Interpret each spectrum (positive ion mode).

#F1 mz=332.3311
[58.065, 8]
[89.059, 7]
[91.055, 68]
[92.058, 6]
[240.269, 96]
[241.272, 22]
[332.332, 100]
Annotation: Benzyl-dimethyl-tetradecylammonium, CCCCCCCCCCCCCC[N+](C)(C)Cc1ccccc1 or a close isomer (C23H42N, [M]+). Likely class: Benzene and substituted derivatives. (p = 0.93). Elutes at 1352 s.
Peaks:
  58.065 C3H8N+
  91.055 C7H7+
  240.269 C16H34N+ loss of C7H8
  332.332 precursor
Structure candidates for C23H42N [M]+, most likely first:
  Benzyl-dimethyl-tetradecylammonium, CCCCCCCCCCCCCC[N+](C)(C)Cc1ccccc1 (93%)
  other (7%)

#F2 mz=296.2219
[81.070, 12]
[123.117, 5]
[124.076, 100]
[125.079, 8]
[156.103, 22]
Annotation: Ion C17H30NO3+, likely [M+H]+ of C17H29NO3; structure open. (p = 0.79). Elutes at 1355 s.
Peaks:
  81.070 C6H9+
  123.117 C9H15+ loss of C8H15NO3
  124.076 C7H10NO+ loss of C10H20O2
  156.103 C8H14NO2+ loss of C9H16O

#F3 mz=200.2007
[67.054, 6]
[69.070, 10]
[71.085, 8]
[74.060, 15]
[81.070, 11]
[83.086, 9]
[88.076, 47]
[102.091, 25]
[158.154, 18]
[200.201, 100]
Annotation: Ion C12H26NO+, likely [M+H]+ of C12H25NO; structure open. (p = 1.00). Elutes at 1363 s.
Peaks:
  67.054 C5H7+ loss of C7H19NO
  69.070 C5H9+ loss of C7H17NO
  71.085 C5H11+ loss of C7H15NO
  74.060 C3H8NO+ loss of C9H18
  81.070 C6H9+ loss of C6H17NO
  83.086 C6H11+ loss of C6H15NO
  88.076 C4H10NO+ loss of C8H16
  102.091 C5H12NO+ loss of C7H14
  158.154 C9H20NO+ loss of C3H6
  200.201 precursor
Structure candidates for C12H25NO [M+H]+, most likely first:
  Dodecanamide, CCCCCCCCCCCC(N)=O (26%)
  other (74%)

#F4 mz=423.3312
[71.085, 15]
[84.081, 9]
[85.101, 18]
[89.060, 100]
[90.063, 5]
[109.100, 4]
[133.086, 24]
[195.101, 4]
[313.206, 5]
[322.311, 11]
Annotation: Ion C22H47O7+, likely [M+H]+ of C22H46O7; structure open. Likely class: Organooxygen compounds. (p = 0.93). Elutes at 1394 s.
Peaks:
  71.085 C5H11+
  85.101 C6H13+
  89.060 C4H9O2+
  133.086 C6H13O3+
Structure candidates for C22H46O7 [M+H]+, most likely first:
  CCCCCCCCCCOCCOCCOCCOCCOCCOCCO (53%)
  other (47%)

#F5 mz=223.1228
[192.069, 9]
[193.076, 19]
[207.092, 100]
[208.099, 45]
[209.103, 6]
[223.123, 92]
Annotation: The ion is C15H15N2+. (p = 0.99). Elutes at 1406 s.
Peaks:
  193.076 C13H9N2+ loss of C2H6
  207.092 C14H11N2+ loss of CH4
  223.123 precursor

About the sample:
Sample origin: Streptomyces
Mass spectrometer: maXis
Preparation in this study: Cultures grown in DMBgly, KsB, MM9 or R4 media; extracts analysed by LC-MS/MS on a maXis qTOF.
Sample: medium: R4; strain: SW4
Study: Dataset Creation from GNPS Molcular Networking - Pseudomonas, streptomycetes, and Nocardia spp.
